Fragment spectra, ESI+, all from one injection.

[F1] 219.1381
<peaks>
- 55.0550 (3.0) <C4H7+>
- 57.0707 (10.5) <C4H9+>
- 69.0707 (3.0) <C5H9+>
- 81.0708 (4.9) <C6H9+>
- 103.1032 (3.6)
- 105.0706 (7.1) <C8H9+>
- 107.0863 (6.8) <C8H11+>
- 109.0652 (4.2) <C7H9O+>
- 109.1020 (3.4) <C8H13+>
- 111.0805 (3.2) <C7H11O+>
- 119.0864 (7.3) <C9H11+>
- 121.1016 (4.3) <C9H13+ loss of C5H6O2>
- 131.0860 (7.3) <C10H11+ loss of C4H8O2>
- 133.1018 (6.5) <C10H13+ loss of C4H6O2>
- 135.0809 (7.4) <C9H11O+ loss of C5H8O>
- 135.1174 (3.6) <C10H15+ loss of C4H4O2>
- 137.0605 (4.3) <C8H9O2+ loss of C6H10>
- 145.1018 (11.6) <C11H13+ loss of C3H6O2>
- 147.1171 (5.5) <C11H15+ loss of C3H4O2>
- 149.0959 (3.6) <C10H13O+ loss of C4H6O>
- 158.1095 (3.5) <C12H14+•>
- 159.1166 (15.7) <C12H15+ loss of C2H4O2>
- 161.1328 (3.8) <C12H17+ loss of C2H2O2>
- 163.0755 (22.7) <C10H11O2+ loss of C4H8>
- 163.1117 (3.6) <C11H15O+ loss of C3H4O>
- 173.0966 (7.9) <C12H13O+ loss of C2H6O>
- 173.1325 (12.7) <C13H17+ loss of CH2O2>
- 175.1496 (3.4) <C13H19+ loss of CO2>
- 177.0917 (4.4) <C11H13O2+ loss of C3H6>
- 177.1283 (7.8) <C12H17O+ loss of C2H2O>
- 191.1433 (3.7) <C13H19O+ loss of CO>
- 201.0927 (5.4)
- 201.1288 (4.9) <C14H17O+ loss of H2O>
- 201.1642 (5.7)
- 203.1446 (4.7)
- 219.1381 (100.0) <precursor>
</peaks>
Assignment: Ion formula C14H19O2+; adduct and structure open. (p = 1.00). RT 488 s.

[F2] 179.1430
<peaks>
- 55.0548 (3.2) <C4H7+>
- 57.0342 (2.8) <C3H5O+>
- 57.0705 (2.9) <C4H9+>
- 59.0496 (3.6) <C3H7O+>
- 69.0340 (13.2) <C4H5O+>
- 69.0705 (3.2) <C5H9+>
- 81.0705 (2.9) <C6H9+ loss of C6H10O>
- 83.0497 (13.5) <C5H7O+ loss of C7H12>
- 83.0858 (5.0) <C6H11+ loss of C6H8O>
- 84.9382 (3.2)
- 93.0704 (3.9) <C7H9+ loss of C5H10O>
- 95.0859 (17.6) <C7H11+ loss of C5H8O>
- 96.8964 (4.8)
- 96.9379 (5.7)
- 102.9483 (4.4)
- 105.0701 (5.5) <C8H9+ loss of C4H10O>
- 107.0856 (6.0) <C8H11+ loss of C4H8O>
- 109.0652 (7.8) <C7H9O+ loss of C5H10>
- 109.1012 (5.4) <C8H13+ loss of C4H6O>
- 114.9484 (2.9)
- 119.0856 (6.9) <C9H11+ loss of C3H8O>
- 121.1012 (5.9) <C9H13+ loss of C3H6O>
- 123.0806 (52.4) <C8H11O+ loss of C4H8>
- 128.9512 (4.3)
- 132.9589 (4.6)
- 133.1009 (7.9) <C10H13+ loss of C2H6O>
- 137.0961 (12.4) <C9H13O+ loss of C3H6>
- 137.9230 (11.1)
- 140.9514 (5.6)
- 141.9589 (4.3)
- 155.9332 (21.8)
- 155.9747 (21.8)
- 161.0963 (3.0)
- 161.1323 (6.4) <C12H17+ loss of H2O>
- 173.9439 (3.4)
- 179.1430 (100.0) <precursor>
</peaks>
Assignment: Ion C12H19O+, likely [M+H]+ of C12H18O; structure open. (p = 0.93). RT 497 s.

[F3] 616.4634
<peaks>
- 56.9533 (2.9)
- 57.0341 (8.0) <C3H5O+>
- 57.0704 (5.4) <C4H9+>
- 59.0499 (100.0) <C3H7O+>
- 74.0971 (45.8)
- 77.0690 (2.9)
- 117.0912 (23.1) <C6H13O2+>
- 175.1330 (7.1) <C9H19O3+>
- 253.1608 (3.3)
- 355.0933 (3.4)
</peaks>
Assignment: Ion formula C30H66NO11+; adduct and structure open. (p = 0.97). RT 494 s.

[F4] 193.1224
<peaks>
- 57.0706 (31.1) <C4H9+>
- 69.0705 (3.7) <C5H9+>
- 81.0704 (4.3) <C6H9+>
- 93.0704 (5.3) <C7H9+>
- 95.0861 (8.2) <C7H11+ loss of C5H6O2>
- 105.0701 (11.1) <C8H9+ loss of C4H8O2>
- 107.0856 (5.3) <C8H11+ loss of C4H6O2>
- 109.1014 (8.0) <C8H13+ loss of C4H4O2>
- 119.0489 (6.1) <C8H7O+ loss of C4H10O>
- 119.0856 (13.8) <C9H11+ loss of C3H6O2>
- 120.0527 (8.1)
- 123.0799 (4.4) <C8H11O+ loss of C4H6O>
- 133.1010 (10.8) <C10H13+ loss of C2H4O2>
- 135.1169 (8.8) <C10H15+ loss of C2H2O2>
- 137.0597 (32.9) <C8H9O2+ loss of C4H8>
- 137.0963 (8.0) <C9H13O+ loss of C3H4O>
- 147.0800 (7.5) <C10H11O+ loss of C2H6O>
- 147.1167 (16.0) <C11H15+ loss of CH2O2>
- 151.0744 (5.0)
- 151.1119 (8.4) <C10H15O+ loss of C2H2O>
- 165.1268 (4.4)
- 169.9469 (4.2)
- 175.0744 (5.1)
- 175.1115 (7.7) <C12H15O+ loss of H2O>
- 175.1485 (8.3)
- 193.1224 (100.0) <precursor>
</peaks>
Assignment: Ion formula C12H17O2+; adduct and structure open. (p = 0.99). RT 484 s.

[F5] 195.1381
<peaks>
- 55.0550 (2.7)
- 57.0706 (100.0) <C4H9+>
- 59.0498 (11.1) <C3H7O+>
- 67.0550 (15.4) <C5H7+>
- 69.0705 (4.3) <C5H9+>
- 79.0548 (3.3)
- 81.0702 (6.0) <C6H9+>
- 83.0859 (9.7) <C6H11+>
- 89.0598 (3.5)
- 93.0704 (15.9) <C7H9+>
- 95.0861 (41.3) <C7H11+>
- 97.0649 (2.8)
- 107.0858 (16.7) <C8H11+ loss of C4H8O2>
- 109.1016 (92.4) <C8H13+ loss of C4H6O2>
- 111.0440 (3.4)
- 111.0808 (43.7) <C7H11O+ loss of C5H8O>
- 119.0856 (3.7)
- 121.0648 (5.1) <C8H9O+ loss of C4H10O>
- 121.1015 (12.9) <C9H13+ loss of C3H6O2>
- 123.1172 (11.7) <C9H15+ loss of C3H4O2>
- 125.0964 (25.5) <C8H13O+ loss of C4H6O>
- 133.1005 (5.6)
- 135.0800 (7.1) <C9H11O+ loss of C3H8O>
- 135.1167 (9.3) <C10H15+ loss of C2H4O2>
- 137.0961 (6.3) <C9H13O+ loss of C3H6O>
- 139.0755 (23.3) <C8H11O2+ loss of C4H8>
- 149.1326 (51.8) <C11H17+ loss of CH2O2>
- 151.1483 (13.8) <C11H19+ loss of CO2>
- 152.0619 (2.7)
- 153.0905 (7.8) <C9H13O2+ loss of C3H6>
- 165.0702 (5.7)
- 167.0854 (7.8)
- 167.1432 (38.4) <C11H19O+ loss of CO>
- 177.0913 (3.8)
- 177.1270 (5.3) <C12H17O+ loss of H2O>
- 195.1378 (22.8) <precursor>
</peaks>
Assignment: Ion formula C12H19O2+; adduct and structure open. (p = 1.00). RT 464 s.

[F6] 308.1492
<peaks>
- 58.0658 (8.3) <C3H8N+>
- 69.0342 (19.0) <C4H5O+>
- 74.0971 (4.6) <C4H12N+>
- 98.0965 (3.2)
- 105.0339 (100.0) <C7H5O+>
- 121.1522 (2.3)
- 125.1404 (2.4)
- 126.0915 (33.2) <C7H12NO+>
- 150.9799 (2.1)
- 154.0858 (6.6) <C8H12NO2+>
- 158.1176 (57.0) <C8H16NO2+>
- 190.1220 (3.8)
- 191.0708 (14.9) <C11H11O3+>
- 260.7844 (2.1)
- 290.1740 (5.2)
</peaks>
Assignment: Ion formula C16H22NO5+; adduct and structure open. (p = 0.99). RT 464 s.

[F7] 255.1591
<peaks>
- 57.0706 (19.9) <C4H9+>
- 59.0498 (2.5)
- 83.0862 (3.8)
- 95.0860 (7.6) <C7H11+>
- 107.0859 (4.6) <C8H11+>
- 109.1015 (27.0) <C8H13+>
- 111.0808 (5.3) <C7H11O+>
- 123.0806 (2.6)
- 123.1169 (3.4)
- 125.0963 (6.7) <C8H13O+>
- 135.0806 (7.4) <C9H11O+>
- 135.1170 (2.6)
- 137.0962 (11.2) <C9H13O+>
- 139.0755 (18.2) <C8H11O2+>
- 149.1326 (17.3) <C11H17+>
- 151.1119 (2.9)
- 151.1482 (17.9) <C11H19+>
- 153.0910 (4.3) <C9H13O2+>
- 167.1432 (12.3) <C11H19O+ loss of C3H4O3>
- 175.1482 (3.9)
- 191.1432 (5.3) <C13H19O+ loss of CH2O2 + H2O>
- 193.1589 (4.8) <C13H21O+ loss of CH2O3>
- 195.1380 (100.0) <C12H19O2+ loss of C2H4O2>
- 255.1608 (2.6) <precursor>
</peaks>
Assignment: Ion formula C14H23O4+; adduct and structure open. (p = 0.99). RT 463 s.

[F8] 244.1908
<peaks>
- 57.0706 (12.2) <C4H9+>
- 59.9939 (5.5)
- 62.0606 (7.2) <C2H8NO+>
- 69.0703 (11.5) <C5H9+>
- 81.0703 (20.9) <C6H9+>
- 83.0860 (21.6) <C6H11+>
- 85.0658 (5.8) <C5H9O+>
- 93.0702 (18.4) <C7H9+>
- 95.0857 (10.6) <C7H11+>
- 97.0654 (8.0) <C6H9O+>
- 107.0857 (11.0) <C8H11+>
- 109.1016 (10.9) <C8H13+>
- 149.1324 (42.2) <C11H17+ loss of C2H9NO3>
- 159.1167 (10.8) <C12H15+ loss of CH11NO3>
- 166.1590 (29.2) <C11H20N+ loss of C2H6O3>
- 167.1433 (22.9) <C11H19O+ loss of C2H7NO2>
- 177.1268 (10.6)
- 198.1360 (10.2)
- 212.1645 (100.0) <C12H22NO2+ loss of CH4O>
- 233.8519 (5.9)
- 237.7946 (6.6)
</peaks>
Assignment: Ion C13H26NO3+, likely [M+H]+ of C13H25NO3; structure open. Likely class: Fatty Acyls. (p = 0.96). RT 458 s.

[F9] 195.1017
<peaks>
- 57.0706 (100.0) <C4H9+>
- 81.0700 (2.6)
- 89.0599 (2.1)
- 93.0702 (2.5)
- 107.0851 (4.1) <C8H11+ loss of C3H4O3>
- 111.0443 (8.1) <C6H7O2+ loss of C5H8O>
- 121.1011 (2.9)
- 135.0802 (2.8)
- 135.1165 (4.9)
- 139.0391 (18.0) <C7H7O3+ loss of C4H8>
- 149.0955 (4.5)
- 151.0752 (2.2)
- 165.0690 (2.1)
- 167.0849 (3.7)
- 195.1007 (56.4) <precursor>
</peaks>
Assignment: Ion formula C11H15O3+; adduct and structure open. (p = 1.00). RT 459 s.

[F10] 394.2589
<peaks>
- 57.0705 (13.5) <C4H9+>
- 58.0662 (2.9)
- 74.0971 (100.0) <C4H12N+>
- 97.0651 (4.5) <C6H9O+>
</peaks>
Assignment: Ion formula C22H36NO5+; adduct and structure open. (p = 0.99). RT 479 s.

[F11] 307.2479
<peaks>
- 54.0402 (3.3)
- 57.0706 (13.6) <C4H9+>
- 59.0498 (100.0) <C3H7O+>
- 69.0706 (4.1) <C5H9+>
- 81.0706 (4.6) <C6H9+>
- 93.0702 (4.6) <C7H9+>
- 107.0862 (3.9)
- 109.1019 (4.5) <C8H13+>
- 115.1119 (5.6) <C7H15O+>
- 119.0854 (5.7) <C9H11+>
- 133.1010 (4.2) <C10H13+>
- 137.0968 (4.9) <C9H13O+>
- 145.1007 (3.9)
- 149.0959 (4.1) <C10H13O+>
- 159.1173 (4.6) <C12H15+>
- 163.8826 (3.0)
- 164.0816 (3.6)
- 173.1318 (5.0)
- 187.1117 (5.1)
- 191.1076 (5.1)
- 218.1584 (23.4)
- 229.1218 (3.8)
- 243.1737 (4.4)
- 289.1815 (4.9)
</peaks>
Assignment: Ion C16H35O5+, likely [M+H]+ of C16H34O5; structure open. Likely class: Organooxygen compounds. (p = 0.95). RT 494 s.
Ranked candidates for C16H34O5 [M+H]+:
3-[3-[3-(3-butoxypropoxy)propoxy]propoxy]propan-1-ol, CCCCOCCCOCCCOCCCOCCCO, p=22%
CCCCOCC(C)OCC(C)OCC(C)OCC(C)O, p=14%
none of these, p=64%

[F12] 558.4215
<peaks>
- 57.0342 (6.7) <C3H5O+>
- 57.0706 (7.1) <C4H9+>
- 59.0498 (100.0) <C3H7O+>
- 74.0970 (56.6)
- 115.0753 (3.8)
- 117.0914 (21.5) <C6H13O2+>
- 175.1331 (5.2) <C9H19O3+>
- 303.3365 (3.3)
- 311.3729 (2.3)
- 334.8652 (2.5)
</peaks>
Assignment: Ion formula C27H60NO10+; adduct and structure open. (p = 0.97). RT 456 s.

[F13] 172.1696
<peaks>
- 55.0550 (0.7)
- 57.0706 (10.3) <C4H9+>
- 69.0705 (2.3) <C5H9+>
- 71.0497 (1.1)
- 71.0861 (4.0) <C5H11+>
- 74.0606 (7.6) <C3H8NO+ loss of C7H14>
- 81.0705 (0.7)
- 83.0859 (0.8)
- 85.1017 (1.8) <C6H13+ loss of C4H9NO>
- 86.0607 (0.8)
- 88.0762 (28.8) <C4H10NO+ loss of C6H12>
- 89.9068 (1.1)
- 89.9404 (1.0)
- 90.9037 (8.6)
- 95.0859 (0.9)
- 100.0761 (0.9)
- 102.0917 (15.0) <C5H12NO+ loss of C5H10>
- 107.9508 (0.8)
- 108.9140 (0.9)
- 116.1072 (3.4) <C6H14NO+ loss of C4H8>
- 125.9609 (0.8)
- 130.1228 (0.9)
- 130.9330 (0.8)
- 130.9667 (1.2)
- 131.9299 (8.0)
- 148.9435 (1.0)
- 148.9770 (3.9)
- 149.9404 (18.2)
- 167.9509 (1.7)
- 172.1695 (100.0) <precursor>
</peaks>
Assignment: Ion C10H22NO+, likely [M+H]+ of C10H21NO; structure open. (p = 0.99). RT 497 s.
Ranked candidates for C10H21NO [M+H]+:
Decanamide, CCCCCCCCCC(N)=O, p=49%
none of these, p=51%

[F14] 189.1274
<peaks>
- 56.9994 (1.8)
- 69.0343 (2.6) <C4H5O+>
- 81.0705 (2.3) <C6H9+>
- 91.0546 (3.1) <C7H7+ loss of C6H10O>
- 105.0703 (6.3) <C8H9+ loss of C5H8O>
- 107.9064 (2.8)
- 119.0856 (6.4) <C9H11+ loss of C4H6O>
- 129.0703 (2.6) <C10H9+ loss of C3H8O>
- 133.1013 (6.8) <C10H13+ loss of C3H4O>
- 135.0803 (2.6) <C9H11O+ loss of C4H6>
- 143.0856 (4.1) <C11H11+ loss of C2H6O>
- 145.1015 (3.4) <C11H13+ loss of C2H4O>
- 147.0807 (6.3) <C10H11O+ loss of C3H6>
- 147.1166 (4.5) <C11H15+ loss of C2H2O>
- 156.0928 (3.0)
- 160.0883 (4.4) <C11H12O+•>
- 161.0960 (10.8) <C11H13O+ loss of C2H4>
- 161.1327 (4.9) <C12H17+ loss of CO>
- 166.9429 (7.7)
- 168.0558 (2.3)
- 171.1164 (4.2) <C13H15+ loss of H2O>
- 174.1037 (22.4) <C12H14O+•>
- 189.1273 (100.0) <precursor>
</peaks>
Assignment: Ion formula C13H17O+; adduct and structure open. (p = 1.00). RT 494 s.

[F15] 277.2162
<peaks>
- 81.0703 (10.1) <C6H9+>
- 93.0708 (6.7) <C7H9+>
- 95.0857 (7.6) <C7H11+>
- 97.0646 (6.2) <C6H9O+>
- 105.0699 (7.9) <C8H9+>
- 109.1018 (8.0) <C8H13+>
- 133.1013 (5.1) <C10H13+>
- 147.1168 (7.3) <C11H15+>
- 151.1105 (6.0)
- 157.1015 (9.5)
- 161.0962 (18.0) <C11H13O+>
- 165.0909 (61.2) <C10H13O2+>
- 168.1446 (5.4)
- 171.1163 (8.2)
- 175.0737 (5.2)
- 179.1431 (100.0) <C12H19O+ loss of C6H10O>
- 189.1269 (6.4)
- 195.8170 (5.5)
- 203.1439 (38.3) <C14H19O+ loss of C4H10O>
- 217.1219 (10.2)
- 221.1531 (11.2)
- 231.1383 (5.8)
- 231.1732 (6.5)
- 259.1710 (8.4)
- 277.2165 (19.9) <precursor>
</peaks>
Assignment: Ion formula C18H29O2+; adduct and structure open. (p = 0.98). RT 507 s.

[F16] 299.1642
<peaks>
- 69.0704 (6.4) <C5H9+>
- 81.0703 (10.2) <C6H9+>
- 93.0700 (6.8) <C7H9+>
- 95.0859 (6.2) <C7H11+>
- 105.0696 (6.9) <C8H9+>
- 107.0856 (13.7) <C8H11+>
- 119.0858 (14.3) <C9H11+>
- 131.0854 (9.6) <C10H11+>
- 133.1007 (12.5) <C10H13+>
- 135.0804 (7.0) <C9H11O+>
- 143.0852 (16.7) <C11H11+>
- 145.1009 (13.7) <C11H13+>
- 147.0802 (8.0) <C10H11O+>
- 157.1010 (15.0) <C12H13+>
- 159.1166 (10.7) <C12H15+>
- 161.0955 (8.3)
- 169.1014 (9.2) <C13H13+>
- 171.1171 (9.8) <C13H15+>
- 173.0958 (11.1) <C12H13O+>
- 183.1163 (11.7)
- 195.1166 (10.0) <C15H15+>
- 197.1324 (10.9) <C15H17+>
- 201.0912 (6.4) <C13H13O2+ loss of C6H10O>
- 211.1117 (12.6) <C15H15O+ loss of C4H8O2>
- 211.1477 (11.3)
- 219.8479 (21.6)
- 225.0545 (10.4)
- 225.1629 (44.0)
- 235.1484 (14.4) <C18H19+ loss of CH2O2 + H2O>
- 239.1080 (8.1) <C16H15O2+ loss of C3H8O>
- 239.1430 (10.9) <C17H19O+ loss of C2H4O2>
- 253.1251 (6.6)
- 253.1579 (35.6)
- 271.1692 (34.8) <C18H23O2+ loss of CO>
- 281.1544 (45.0) <C19H21O2+ loss of H2O>
- 299.1638 (100.0) <precursor>
</peaks>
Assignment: Ion formula C19H23O3+; adduct and structure open. (p = 1.00). RT 457 s.

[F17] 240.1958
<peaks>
- 55.0550 (11.5) <C4H7+>
- 57.0341 (6.8) <C3H5O+>
- 57.0706 (11.5) <C4H9+>
- 67.0511 (6.1)
- 67.0547 (38.8) <C5H7+>
- 69.0707 (13.7) <C5H9+>
- 71.0861 (5.5) <C5H11+>
- 72.0448 (12.9)
- 74.0971 (4.8)
- 79.0547 (17.2) <C6H7+>
- 81.0705 (61.8) <C6H9+>
- 83.0861 (11.2) <C6H11+>
- 84.9379 (4.5)
- 93.0704 (20.4) <C7H9+>
- 95.0860 (100.0) <C7H11+>
- 97.1016 (12.9) <C7H13+>
- 107.0858 (15.1) <C8H11+>
- 109.1017 (30.9) <C8H13+>
- 111.0445 (77.6) <C6H7O2+>
- 121.1013 (37.5) <C9H13+>
- 128.0704 (6.0)
- 128.1441 (8.1)
- 130.1592 (89.8)
- 135.1171 (11.8) <C10H15+>
- 158.1534 (6.7)
- 177.1655 (6.5)
- 184.1331 (7.8) <C10H18NO2+ loss of C4H8>
- 187.1482 (15.2) <C14H19+ loss of 2 H2O + NH3>
- 205.1579 (5.3)
- 212.2013 (5.7) <C13H26NO+ loss of CO>
- 216.8005 (4.8)
- 221.1345 (11.7)
- 223.1689 (10.7) <C14H23O2+ loss of NH3>
- 240.1962 (23.3) <precursor>
</peaks>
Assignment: Ion formula C14H26NO2+; adduct and structure open. (p = 0.99). RT 474 s.

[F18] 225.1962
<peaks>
- 55.0550 (2.5) <C4H7+>
- 61.0403 (13.4)
- 83.0861 (12.6) <C6H11+ (*C1CCCCC1)>
- 100.1125 (52.6) <C6H14N+ (*NC1CCCCC1)>
- 143.1179 (14.7) <C7H15N2O+ (*NC(=O)NC1CCCCC1)>
- 156.9759 (1.4)
- 225.1961 (100.0) <precursor>
</peaks>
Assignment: Dicyclohexylurea, O=C(NC1CCCCC1)NC1CCCCC1; C13H24N2O, [M+H]+. No standard was run. (p = 0.99). RT 474 s.
Ranked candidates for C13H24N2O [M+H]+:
Dicyclohexylurea, O=C(NC1CCCCC1)NC1CCCCC1, p=99%
none of these, p=1%

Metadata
Source given for the study: environmental samples
MS platform: Q Exactive
Method: LC-MS/MS positive mode, Q Exactive
Setting: shipboard incubation experiment
Material: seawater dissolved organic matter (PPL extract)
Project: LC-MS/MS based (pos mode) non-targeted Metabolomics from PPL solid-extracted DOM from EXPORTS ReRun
